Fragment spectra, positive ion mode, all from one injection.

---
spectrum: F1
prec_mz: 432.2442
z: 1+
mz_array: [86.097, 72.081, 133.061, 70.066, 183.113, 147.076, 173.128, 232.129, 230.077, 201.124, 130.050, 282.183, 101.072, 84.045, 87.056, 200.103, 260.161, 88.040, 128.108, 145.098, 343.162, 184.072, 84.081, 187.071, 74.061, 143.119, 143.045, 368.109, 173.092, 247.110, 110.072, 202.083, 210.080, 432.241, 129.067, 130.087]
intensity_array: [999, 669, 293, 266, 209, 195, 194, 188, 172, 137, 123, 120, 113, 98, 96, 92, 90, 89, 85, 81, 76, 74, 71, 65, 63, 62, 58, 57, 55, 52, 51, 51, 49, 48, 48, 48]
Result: Likely formula C18H33N5O7 ([M+H]+, ion C18H34N5O7+). Eluted at 4.5 min.
Annotated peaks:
70.066: C4H8N+
72.081: C4H10N+
74.061: C3H8NO+
84.045: C4H6NO+
84.081: C5H10N+
86.097: C5H12N+
87.056: C3H7N2O+
88.040: C3H6NO2+
101.072: C4H9N2O+
110.072: C5H8N3+
128.108: C7H14NO+
129.067: C5H9N2O2+
130.050: C5H8NO3+
130.087: C6H12NO2+
133.061: C4H9N2O3+
143.045: C5H7N2O3+
143.119: C7H15N2O+
145.098: C6H13N2O2+
147.076: C5H11N2O3+
173.092: C7H13N2O3+
173.128: C8H17N2O2+
183.113: C9H15N2O2+
184.072: C7H10N3O3+
187.071: C7H11N2O4+
200.103: C8H14N3O3+
201.124: C9H17N2O3+
202.083: C7H12N3O4+
230.077: C8H12N3O5+
232.129: C9H18N3O4+
260.161: C11H22N3O4+ loss of C7H12N2O3
282.183: C14H24N3O3+ loss of C4H10N2O4
343.162: C14H23N4O6+ loss of C4H11NO
432.241: precursor

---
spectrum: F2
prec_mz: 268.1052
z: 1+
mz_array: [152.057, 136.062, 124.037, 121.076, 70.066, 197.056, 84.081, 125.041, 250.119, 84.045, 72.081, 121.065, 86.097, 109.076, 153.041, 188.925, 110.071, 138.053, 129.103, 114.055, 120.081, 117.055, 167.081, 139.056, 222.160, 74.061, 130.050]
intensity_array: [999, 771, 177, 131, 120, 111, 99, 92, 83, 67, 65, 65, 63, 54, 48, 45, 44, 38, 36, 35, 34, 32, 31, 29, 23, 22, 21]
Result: Likely formula C10H13N5O4 ([M+H]+, ion C10H14N5O4+). Likely class: Purine nucleosides. Eluted at 4.8 min.
Annotated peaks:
70.066: C4H8N+ loss of C6H6N4O4
72.081: C4H10N+ loss of C6H4N4O4
84.045: C4H6NO+ loss of C6H8N4O3
84.081: C5H10N+ loss of C5H4N4O4
109.076: C6H9N2+ loss of C4H5N3O4
110.071: C5H8N3+ loss of C5H6N2O4
121.076: C7H9N2+ loss of C3H5N3O4
136.062: C5H6N5+ loss of C5H8O4
152.057: C5H6N5O+ loss of C5H8O3
153.041: C5H5N4O2+ loss of C5H9NO2
197.056: C8H9N2O4+ loss of C2H5N3
Ranked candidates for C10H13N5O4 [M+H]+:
2'-Deoxyguanosine, N=c1nc(O)c2ncn(C3CC(O)C(CO)O3)c2[nH]1, p=20%
O=c1[nH]c(NC2CC(O)C(CO)O2)nc2nc[nH]c12, p=4%
other, p=76%

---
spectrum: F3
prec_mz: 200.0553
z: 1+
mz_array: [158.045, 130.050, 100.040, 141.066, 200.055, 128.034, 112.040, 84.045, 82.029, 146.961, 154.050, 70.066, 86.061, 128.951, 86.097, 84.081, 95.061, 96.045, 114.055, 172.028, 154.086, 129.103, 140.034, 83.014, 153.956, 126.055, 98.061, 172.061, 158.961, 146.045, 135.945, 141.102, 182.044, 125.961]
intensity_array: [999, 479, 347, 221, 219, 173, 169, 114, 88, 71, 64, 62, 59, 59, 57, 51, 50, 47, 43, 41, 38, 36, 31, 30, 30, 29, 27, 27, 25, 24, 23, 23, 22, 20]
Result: Ion formula C8H10NO5+; adduct and structure open. Likely class: Carboxylic acids and derivatives. Eluted at 4.7 min.
Annotated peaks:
70.066: C4H8N+ loss of C4H2O5
82.029: C4H4NO+ loss of C4H6O4
84.045: C4H6NO+ loss of C4H4O4
84.081: C5H10N+ loss of C3O5
86.061: C4H8NO+ loss of C4H2O4
96.045: C5H6NO+ loss of C3H4O4
100.040: C4H6NO2+ loss of C4H4O3
112.040: C5H6NO2+ loss of C3H4O3
114.055: C5H8NO2+ loss of C3H2O3
128.034: C5H6NO3+ loss of C3H4O2
130.050: C5H8NO3+ loss of C3H2O2
154.050: C7H8NO3+ loss of CH2O2
158.045: C6H8NO4+ loss of C2H2O
200.055: precursor
Ranked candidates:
Clavulanic acid, O=C(O)C1C(=CCO)OC2CC(=O)N21 as [M+H]+, p=8%
2-(2-oxopropanoylamino)pentanedioic acid, CC(=O)C(=O)NC(CCC(=O)O)C(=O)O as [M+H-H2O]+, p=8%
CC(=O)NC1=CC(C(O)C=O)OC1=O as [M+H]+, p=4%
other, p=80%

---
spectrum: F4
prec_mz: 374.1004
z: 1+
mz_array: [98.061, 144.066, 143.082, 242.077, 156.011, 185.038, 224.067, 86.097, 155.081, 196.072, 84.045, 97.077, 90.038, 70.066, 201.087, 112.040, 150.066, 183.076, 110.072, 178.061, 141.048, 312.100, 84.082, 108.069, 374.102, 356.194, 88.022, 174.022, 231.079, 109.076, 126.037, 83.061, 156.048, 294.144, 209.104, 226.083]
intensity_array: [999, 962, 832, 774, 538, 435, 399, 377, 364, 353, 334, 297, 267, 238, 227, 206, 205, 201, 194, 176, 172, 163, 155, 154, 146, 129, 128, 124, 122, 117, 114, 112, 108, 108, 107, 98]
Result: Likely formula C14H19N3O7S ([M+H]+, ion C14H20N3O7S+). Likely class: Lactams. Eluted at 4.8 min.
Annotated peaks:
70.066: C4H8N+
83.061: C4H7N2+
84.045: C4H6NO+
84.082: C5H10N+
86.097: C5H12N+
88.022: C3H6NS+
90.038: C3H8NS+
97.077: C5H9N2+
98.061: C5H8NO+
108.069: C6H8N2+•
109.076: C6H9N2+
110.072: C5H8N3+
112.040: C5H6NO2+
126.037: C6H8NS+
141.048: C6H9N2S+
143.082: C6H11N2O2+
144.066: C6H10NO3+
150.066: C7H8N3O+
155.081: C7H11N2O2+
156.011: C6H6NO2S+
156.048: C7H10NOS+
174.022: C6H8NO3S+
178.061: C8H8N3O2+ loss of C6H12O5S
183.076: C8H11N2O3+ loss of C6H9NO4S
185.038: C7H9N2O2S+ loss of C7H11NO5
196.072: C8H10N3O3+ loss of C6H10O4S
201.087: C8H13N2O4+ loss of C6H7NO3S
209.104: C11H15NO3+•
224.067: C9H10N3O4+ loss of C5H10O3S
226.083: C9H12N3O4+ loss of C5H8O3S
231.079: C9H15N2O3S+ loss of C5H5NO4
242.077: C9H12N3O5+ loss of C5H8O2S
294.144: C14H20N3O4+ loss of SO3
374.102: precursor
Ranked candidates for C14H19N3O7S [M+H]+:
Deacetylcephalosporin C, NC(CCCC(=O)NC1C(=O)N2C(C(=O)O)=C(CO)CSC12)C(=O)O, p=27%
C=C1CSC(C(NC(=O)CCCC(N)C(=O)O)C(=O)O)N=C1C(=O)O, p=4%
other, p=69%

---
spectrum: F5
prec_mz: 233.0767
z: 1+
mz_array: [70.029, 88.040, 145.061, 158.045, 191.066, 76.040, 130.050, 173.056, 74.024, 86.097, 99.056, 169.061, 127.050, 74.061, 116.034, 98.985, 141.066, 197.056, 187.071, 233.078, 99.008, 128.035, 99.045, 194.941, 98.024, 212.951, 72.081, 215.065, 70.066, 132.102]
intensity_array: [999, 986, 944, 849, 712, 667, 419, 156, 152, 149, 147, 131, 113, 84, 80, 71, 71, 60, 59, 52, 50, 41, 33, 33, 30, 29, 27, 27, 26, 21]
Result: Likely formula C8H12N2O6 ([M+H]+, ion C8H13N2O6+). Likely class: Carboxylic acids and derivatives. Eluted at 4.6 min.
Annotated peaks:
70.029: C3H4NO+ loss of C5H9NO5
74.024: C2H4NO2+ loss of C6H9NO4
74.061: C3H8NO+ loss of C5H5NO5
76.040: C2H6NO2+ loss of C6H7NO4
86.097: C5H12N+ loss of C3HNO6
88.040: C3H6NO2+ loss of C5H7NO4
99.008: C4H3O3+ loss of C4H10N2O3
99.056: C4H7N2O+ loss of C4H6O5
116.034: C4H6NO3+ loss of C4H7NO3
127.050: C5H7N2O2+ loss of C3H6O4
128.035: C5H6NO3+ loss of C3H7NO3
130.050: C5H8NO3+ loss of C3H5NO3
141.066: C6H9N2O2+ loss of C2H4O4
145.061: C5H9N2O3+ loss of C3H4O3
158.045: C6H8NO4+ loss of C2H5NO2
169.061: C7H9N2O3+ loss of CH2O2 + H2O
173.056: C6H9N2O4+ loss of C2H4O2
187.071: C7H11N2O4+ loss of CH2O2
191.066: C6H11N2O5+ loss of C2H2O
197.056: C8H9N2O4+ loss of 2 H2O
233.078: precursor
Ranked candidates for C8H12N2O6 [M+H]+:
3-acetamido-4-(carboxymethylamino)-4-oxobutanoic acid, CC(=O)NC(CC(=O)O)C(=O)NCC(=O)O, p=20%
CC(=O)NC(CC(=O)NCC(=O)O)C(=O)O (in silico), p=11%
other, p=69%

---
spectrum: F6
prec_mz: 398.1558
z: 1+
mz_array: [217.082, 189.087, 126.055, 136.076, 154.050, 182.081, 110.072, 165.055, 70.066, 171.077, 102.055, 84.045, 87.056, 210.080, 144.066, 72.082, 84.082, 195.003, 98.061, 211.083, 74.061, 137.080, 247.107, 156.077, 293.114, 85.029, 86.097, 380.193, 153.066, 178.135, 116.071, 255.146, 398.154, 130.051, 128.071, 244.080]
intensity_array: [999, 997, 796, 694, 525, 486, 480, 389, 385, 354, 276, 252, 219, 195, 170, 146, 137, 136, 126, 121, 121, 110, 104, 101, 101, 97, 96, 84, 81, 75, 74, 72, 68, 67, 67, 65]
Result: Likely formula C17H23N3O8 ([M+H]+, ion C17H24N3O8+). Eluted at 4.7 min.
Annotated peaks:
70.066: C4H8N+
72.082: C4H10N+
74.061: C3H8NO+
84.045: C4H6NO+
84.082: C5H10N+
85.029: C4H5O2+
86.097: C5H12N+
87.056: C3H7N2O+
98.061: C5H8NO+
102.055: C4H8NO2+
110.072: C5H8N3+
116.071: C5H10NO2+
126.055: C6H8NO2+
128.071: C6H10NO2+
130.051: C5H8NO3+
136.076: C8H10NO+
144.066: C6H10NO3+
153.066: C7H9N2O2+
154.050: C7H8NO3+
156.077: C6H10N3O2+
165.055: C9H9O3+
171.077: C7H11N2O3+
178.135: C10H16N3+
182.081: C9H12NO3+
189.087: C7H13N2O4+
217.082: C8H13N2O5+ loss of C9H11NO3
247.107: C13H15N2O3+ loss of C4H9NO5
293.114: C14H17N2O5+ loss of C3H7NO3
398.154: precursor
Ranked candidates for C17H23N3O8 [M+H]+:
Ser-Glu-Tyr, NC(CO)C(=O)NC(CCC(=O)O)C(=O)NC(Cc1ccc(O)cc1)C(=O)O, p=49%
other, p=51%

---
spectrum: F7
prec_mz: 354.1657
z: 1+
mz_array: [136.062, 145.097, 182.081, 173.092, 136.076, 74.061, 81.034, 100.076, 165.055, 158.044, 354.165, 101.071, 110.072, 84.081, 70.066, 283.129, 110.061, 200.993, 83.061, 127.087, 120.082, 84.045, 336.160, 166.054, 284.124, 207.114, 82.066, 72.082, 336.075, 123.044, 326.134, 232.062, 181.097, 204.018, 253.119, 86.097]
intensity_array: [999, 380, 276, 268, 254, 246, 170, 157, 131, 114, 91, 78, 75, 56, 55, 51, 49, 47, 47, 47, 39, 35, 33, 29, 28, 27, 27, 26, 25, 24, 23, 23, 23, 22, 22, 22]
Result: Likely formula C16H23N3O6 ([M+H]+, ion C16H24N3O6+). Eluted at 4.8 min.
Annotated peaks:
70.066: C4H8N+
74.061: C3H8NO+
81.034: C5H5O+
83.061: C4H7N2+
84.081: C5H10N+
100.076: C5H10NO+
101.071: C4H9N2O+
110.061: C6H8NO+
110.072: C5H8N3+
127.087: C6H11N2O+
136.062: C7H8N2O+•
136.076: C8H10NO+
145.097: C6H13N2O2+
165.055: C9H9O3+ loss of C7H15N3O3
173.092: C7H13N2O3+ loss of C9H11NO3
182.081: C9H12NO3+ loss of C7H12N2O3
283.129: C13H19N2O5+ loss of C3H5NO
354.165: precursor

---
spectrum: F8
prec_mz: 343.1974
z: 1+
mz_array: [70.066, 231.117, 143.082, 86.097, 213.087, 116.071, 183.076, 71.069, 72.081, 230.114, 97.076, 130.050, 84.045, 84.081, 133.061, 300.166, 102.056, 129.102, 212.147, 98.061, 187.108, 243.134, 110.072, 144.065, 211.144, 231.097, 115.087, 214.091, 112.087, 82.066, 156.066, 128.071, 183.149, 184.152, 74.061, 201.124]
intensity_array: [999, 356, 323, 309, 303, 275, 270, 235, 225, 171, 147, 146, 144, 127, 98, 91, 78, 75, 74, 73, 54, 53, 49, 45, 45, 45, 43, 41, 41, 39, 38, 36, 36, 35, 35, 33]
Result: Likely formula C15H26N4O5 ([M+H]+, ion C15H27N4O5+). Eluted at 4.6 min.
Annotated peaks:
70.066: C4H8N+
72.081: C4H10N+
84.045: C4H6NO+
84.081: C5H10N+
86.097: C5H12N+
97.076: C5H9N2+
98.061: C5H8NO+
102.056: C4H8NO2+
110.072: C5H8N3+
112.087: C5H10N3+
115.087: C5H11N2O+
116.071: C5H10NO2+
129.102: C6H13N2O+
130.050: C5H8NO3+
133.061: C4H9N2O3+
143.082: C6H11N2O2+
144.065: C6H10NO3+ loss of C9H17N3O2
183.076: C8H11N2O3+ loss of C7H16N2O2
187.108: C8H15N2O3+ loss of C7H12N2O2
211.144: C11H19N2O2+ loss of C4H8N2O3
213.087: C9H13N2O4+ loss of C6H14N2O
230.114: C9H16N3O4+ loss of C6H11NO
243.134: C11H19N2O4+ loss of C4H8N2O

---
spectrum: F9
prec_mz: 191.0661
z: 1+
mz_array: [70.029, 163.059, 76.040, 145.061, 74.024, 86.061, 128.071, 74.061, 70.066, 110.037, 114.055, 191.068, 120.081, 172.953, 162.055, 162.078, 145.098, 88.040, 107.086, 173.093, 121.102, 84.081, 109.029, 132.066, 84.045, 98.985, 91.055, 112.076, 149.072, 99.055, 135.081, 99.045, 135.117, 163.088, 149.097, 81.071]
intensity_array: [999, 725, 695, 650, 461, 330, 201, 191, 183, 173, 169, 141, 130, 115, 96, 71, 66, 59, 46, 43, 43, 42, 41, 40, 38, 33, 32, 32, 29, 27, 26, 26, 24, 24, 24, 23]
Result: Ion formula C6H11N2O5+; adduct and structure open. Possibly formed in the source. Eluted at 4.7 min.
Annotated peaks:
70.029: C3H4NO+ loss of C3H7NO4
70.066: C4H8N+ loss of C2H3NO5
74.024: C2H4NO2+ loss of C4H7NO3
74.061: C3H8NO+ loss of C3H3NO4
76.040: C2H6NO2+ loss of C4H5NO3
84.081: C5H10N+ loss of CHNO5
86.061: C4H8NO+ loss of C2H3NO4
88.040: C3H6NO2+ loss of C3H5NO3
114.055: C5H8NO2+ loss of CH3NO3
145.061: C5H9N2O3+ loss of CH2O2
191.068: precursor

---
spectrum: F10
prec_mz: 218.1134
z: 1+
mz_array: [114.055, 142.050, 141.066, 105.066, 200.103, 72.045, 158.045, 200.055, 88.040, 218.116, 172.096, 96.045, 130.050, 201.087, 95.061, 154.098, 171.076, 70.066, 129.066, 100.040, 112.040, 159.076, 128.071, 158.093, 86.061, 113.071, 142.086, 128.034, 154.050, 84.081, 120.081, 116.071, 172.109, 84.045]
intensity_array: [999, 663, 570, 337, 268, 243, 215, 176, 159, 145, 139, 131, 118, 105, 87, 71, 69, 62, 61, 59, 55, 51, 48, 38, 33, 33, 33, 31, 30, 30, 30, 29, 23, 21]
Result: Likely formula C8H15N3O4 ([M+H]+, ion C8H16N3O4+). Eluted at 4.6 min.
Annotated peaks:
70.066: C4H8N+ loss of C4H8N2O4
72.045: C3H6NO+ loss of C5H10N2O3
88.040: C3H6NO2+ loss of C5H10N2O2
95.061: C5H7N2+ loss of C3H9NO4
96.045: C5H6NO+ loss of C3H10N2O3
100.040: C4H6NO2+ loss of C4H10N2O2
105.066: C3H9N2O2+ loss of C5H7NO2
112.040: C5H6NO2+ loss of C3H10N2O2
114.055: C5H8NO2+ loss of C3H8N2O2
128.071: C6H10NO2+ loss of C2H6N2O2
129.066: C5H9N2O2+ loss of C3H7NO2
130.050: C5H8NO3+ loss of C3H8N2O
141.066: C6H9N2O2+ loss of C2H7NO2
142.050: C6H8NO3+ loss of C2H8N2O
154.098: C7H12N3O+ loss of CH2O2 + H2O
158.045: C6H8NO4+ loss of C2H8N2
159.076: C6H11N2O3+ loss of C2H5NO
171.076: C7H11N2O3+ loss of CH5NO
200.103: C8H14N3O3+ loss of H2O
201.087: C8H13N2O4+ loss of NH3
218.116: precursor

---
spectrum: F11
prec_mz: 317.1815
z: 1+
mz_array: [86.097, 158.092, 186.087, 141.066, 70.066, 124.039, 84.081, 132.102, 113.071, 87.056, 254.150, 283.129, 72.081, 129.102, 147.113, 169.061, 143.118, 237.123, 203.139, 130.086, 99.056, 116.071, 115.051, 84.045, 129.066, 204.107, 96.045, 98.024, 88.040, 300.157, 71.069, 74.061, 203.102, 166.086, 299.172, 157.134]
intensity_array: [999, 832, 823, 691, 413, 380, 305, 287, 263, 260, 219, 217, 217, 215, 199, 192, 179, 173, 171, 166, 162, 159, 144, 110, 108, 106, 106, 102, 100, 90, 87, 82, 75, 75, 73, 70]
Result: Likely formula C13H24N4O5 ([M+H]+, ion C13H25N4O5+). Likely class: Polypeptides. Eluted at 4.7 min.
Annotated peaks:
70.066: C4H8N+
72.081: C4H10N+
74.061: C3H8NO+
84.045: C4H6NO+
84.081: C5H10N+
86.097: C5H12N+
87.056: C3H7N2O+
88.040: C3H6NO2+
96.045: C5H6NO+
98.024: C4H4NO2+
99.056: C4H7N2O+
113.071: C5H9N2O+
115.051: C4H7N2O2+
116.071: C5H10NO2+
124.039: C6H6NO2+ loss of C7H19N3O3
129.066: C5H9N2O2+ loss of C8H16N2O3
129.102: C6H13N2O+ loss of C7H12N2O4
130.086: C6H12NO2+ loss of C7H13N3O3
132.102: C6H14NO2+ loss of C7H11N3O3
141.066: C6H9N2O2+ loss of C7H16N2O3
143.118: C7H15N2O+ loss of C6H10N2O4
147.113: C6H15N2O2+ loss of C7H10N2O3
157.134: C8H17N2O+ loss of C5H8N2O4
158.092: C6H12N3O2+ loss of C7H13NO3
166.086: C9H12NO2+ loss of C4H13N3O3
169.061: C7H9N2O3+ loss of C6H16N2O2
186.087: C7H12N3O3+ loss of C6H13NO2
203.102: C8H15N2O4+ loss of C5H10N2O
203.139: C9H19N2O3+ loss of C4H6N2O2
254.150: C12H20N3O3+ loss of CH5NO2
299.172: C13H23N4O4+ loss of H2O
300.157: C13H22N3O5+ loss of NH3
Ranked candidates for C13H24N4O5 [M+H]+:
Asn-Ala-Ile, CCC(C)C(NC(=O)C(C)NC(=O)C(N)CC(N)=O)C(=O)O, p=11%
Asn-Ala-Leu, CC(C)CC(NC(=O)C(C)NC(=O)C(N)CC(N)=O)C(=O)O, p=11%
other, p=78%

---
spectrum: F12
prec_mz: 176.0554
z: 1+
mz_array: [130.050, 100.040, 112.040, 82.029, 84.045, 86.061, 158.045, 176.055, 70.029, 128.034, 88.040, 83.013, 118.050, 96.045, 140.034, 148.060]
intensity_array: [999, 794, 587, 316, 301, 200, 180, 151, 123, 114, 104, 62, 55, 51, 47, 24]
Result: Ion formula C6H10NO5+; adduct and structure open. Eluted at 4.8 min.
Annotated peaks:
70.029: C3H4NO+ loss of C3H6O4
82.029: C4H4NO+ loss of C2H6O4
83.013: C4H3O2+ loss of C2H7NO3
84.045: C4H6NO+ loss of C2H4O4
86.061: C4H8NO+ loss of C2H2O4
88.040: C3H6NO2+ loss of C3H4O3
96.045: C5H6NO+ loss of CH4O4
100.040: C4H6NO2+ loss of C2H4O3
112.040: C5H6NO2+ loss of CH2O2 + H2O
118.050: C4H8NO3+ loss of C2H2O2
128.034: C5H6NO3+ loss of CH4O2
130.050: C5H8NO3+ loss of CH2O2
140.034: C6H6NO3+ loss of 2 H2O
158.045: C6H8NO4+ loss of H2O
176.055: precursor

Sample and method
Organism or sample type: Streptomyces clavuligerus
Instrument: Q Exactive
Extract: methanol
Genotype: nocE overexpression
Dataset: Comparative genomics metabolomics analysis of Streptomyces species
